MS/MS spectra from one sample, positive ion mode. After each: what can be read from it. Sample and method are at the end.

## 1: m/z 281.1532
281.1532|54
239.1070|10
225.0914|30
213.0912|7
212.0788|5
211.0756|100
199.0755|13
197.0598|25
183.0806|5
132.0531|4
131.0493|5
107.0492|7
Ion formula C19H21O2+; adduct and structure open. Estimated probability 1.00. Elutes at 3.3 min.
Peak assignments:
  107.0492 = C7H7O+
  131.0493 = C9H7O+
  183.0806 = C13H11O+
  197.0598 = C13H9O2+
  199.0755 = C13H11O2+
  211.0756 = C14H11O2+
  213.0912 = C14H13O2+
  225.0914 = C15H13O2+
  239.1070 = C16H15O2+
  281.1532 = C19H21O2+ precursor

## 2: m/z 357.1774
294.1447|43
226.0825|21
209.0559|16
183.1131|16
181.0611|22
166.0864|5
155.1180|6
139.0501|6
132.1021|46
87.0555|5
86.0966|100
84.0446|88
Ion C15H25N4O6+, likely [M+H]+ of C15H24N4O6; structure open. Estimated probability 0.99. Elutes at 1.8 min.
Peak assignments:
  84.0446 = C4H6NO+
  86.0966 = C5H12N+
  87.0555 = C3H7N2O+
  132.1021 = C6H14NO2+
  139.0501 = C6H7N2O2+
  155.1180 = C8H15N2O+
  166.0864 = C9H12NO2+
  181.0611 = C8H9N2O3+
  183.1131 = C9H15N2O2+
  209.0559 = C9H9N2O4+
  226.0825 = C9H12N3O4+
  294.1447 = C14H20N3O4+

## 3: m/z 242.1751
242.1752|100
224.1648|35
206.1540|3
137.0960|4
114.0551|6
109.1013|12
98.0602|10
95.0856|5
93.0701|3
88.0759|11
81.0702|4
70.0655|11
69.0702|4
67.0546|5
Ion formula C13H24NO3+; adduct and structure open. Estimated probability 1.00. Elutes at 3.4 min.
Peak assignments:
  67.0546 = C5H7+
  69.0702 = C5H9+
  70.0655 = C4H8N+
  81.0702 = C6H9+
  88.0759 = C4H10NO+
  93.0701 = C7H9+
  95.0856 = C7H11+
  98.0602 = C5H8NO+
  109.1013 = C8H13+
  114.0551 = C5H8NO2+
  137.0960 = C9H13O+
  206.1540 = C13H20NO+
  224.1648 = C13H22NO2+
  242.1752 = C13H24NO3+ precursor

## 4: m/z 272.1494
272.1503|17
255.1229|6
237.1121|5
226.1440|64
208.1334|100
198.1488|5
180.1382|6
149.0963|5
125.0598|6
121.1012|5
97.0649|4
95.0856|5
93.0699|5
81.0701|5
Level 3: related to the [M+H-H2O]+ ion of Sebacic acid, O=C(O)CCCCCCCCC(=O)O, with +C3H5NO2 (+87.0320 Da). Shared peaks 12, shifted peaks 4. Ion formula C13H22NO5+. Treat the relationship as a lead only. Elutes at 2.8 min.
Peak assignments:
  81.0701 = C6H9+
  93.0699 = C7H9+
  95.0856 = C7H11+
  97.0649 = C6H9O+
  149.0963 = C10H13O+
  198.1488 = C11H20NO2+
  208.1334 = C12H18NO2+
  226.1440 = C12H20NO3+
  272.1503 = C13H22NO5+ precursor

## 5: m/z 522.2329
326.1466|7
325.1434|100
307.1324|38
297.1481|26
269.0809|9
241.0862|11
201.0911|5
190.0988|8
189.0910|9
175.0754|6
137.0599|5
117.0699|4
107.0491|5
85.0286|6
Ion C26H36NO10+, likely [M+NH4]+ of C26H32O10; structure open. Estimated probability 0.96. Elutes at 2.3 min.
Peak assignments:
  85.0286 = C4H5O2+
  107.0491 = C7H7O+
  117.0699 = C9H9+
  137.0599 = C8H9O2+
  175.0754 = C11H11O2+
  189.0910 = C12H13O2+
  201.0911 = C13H13O2+
  241.0862 = C15H13O3+
  269.0809 = C16H13O4+
  297.1481 = C19H21O3+
  325.1434 = C20H21O4+

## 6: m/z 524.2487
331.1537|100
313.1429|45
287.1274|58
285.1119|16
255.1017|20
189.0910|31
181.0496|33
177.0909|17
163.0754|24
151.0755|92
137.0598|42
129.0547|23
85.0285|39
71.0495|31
Ion formula C26H38NO10+; adduct and structure open. Class: 2-arylbenzofuran flavonoids. Estimated probability 1.00. Elutes at 2.8 min.
Peak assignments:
  71.0495 = C4H7O+
  85.0285 = C4H5O2+
  129.0547 = C6H9O3+
  137.0598 = C8H9O2+
  151.0755 = C9H11O2+
  163.0754 = C10H11O2+
  177.0909 = C11H13O2+
  181.0496 = C9H9O4+
  189.0910 = C12H13O2+
  255.1017 = C16H15O3+
  285.1119 = C17H17O4+
  287.1274 = C17H19O4+
  313.1429 = C19H21O4+
  331.1537 = C19H23O5+

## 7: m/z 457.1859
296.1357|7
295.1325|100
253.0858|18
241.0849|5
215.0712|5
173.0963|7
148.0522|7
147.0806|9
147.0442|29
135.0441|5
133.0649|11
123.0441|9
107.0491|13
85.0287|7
Ion formula C25H29O8+; adduct and structure open. Estimated probability 0.93. Elutes at 2.9 min.
Peak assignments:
  85.0287 = C4H5O2+
  107.0491 = C7H7O+
  123.0441 = C7H7O2+
  133.0649 = C9H9O+
  135.0441 = C8H7O2+
  147.0442 = C9H7O2+
  147.0806 = C10H11O+
  173.0963 = C12H13O+
  215.0712 = C13H11O3+
  241.0849 = C15H13O3+
  253.0858 = C16H13O3+
  295.1325 = C19H19O3+

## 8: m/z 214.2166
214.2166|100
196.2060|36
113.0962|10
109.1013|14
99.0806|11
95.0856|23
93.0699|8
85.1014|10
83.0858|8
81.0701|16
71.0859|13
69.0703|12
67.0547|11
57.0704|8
Ion C13H28NO+, likely [M+H]+ of C13H27NO; structure open. Estimated probability 0.97. Elutes at 3.9 min.
Peak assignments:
  57.0704 = C4H9+
  67.0547 = C5H7+
  69.0703 = C5H9+
  71.0859 = C5H11+
  81.0701 = C6H9+
  83.0858 = C6H11+
  85.1014 = C6H13+
  93.0699 = C7H9+
  95.0856 = C7H11+
  99.0806 = C6H11O+
  109.1013 = C8H13+
  113.0962 = C7H13O+
  196.2060 = C13H26N+
  214.2166 = C13H28NO+ precursor

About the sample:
Species: Homo sapiens
Mass spectrometer: Q Exactive
Method: C18 positive ESI, Q Exactive
Clinical group: healthy
Extract: ethanol-water (9:1)
Material: oral cavity
Title: Amerindians UrbanizationGradient
Repository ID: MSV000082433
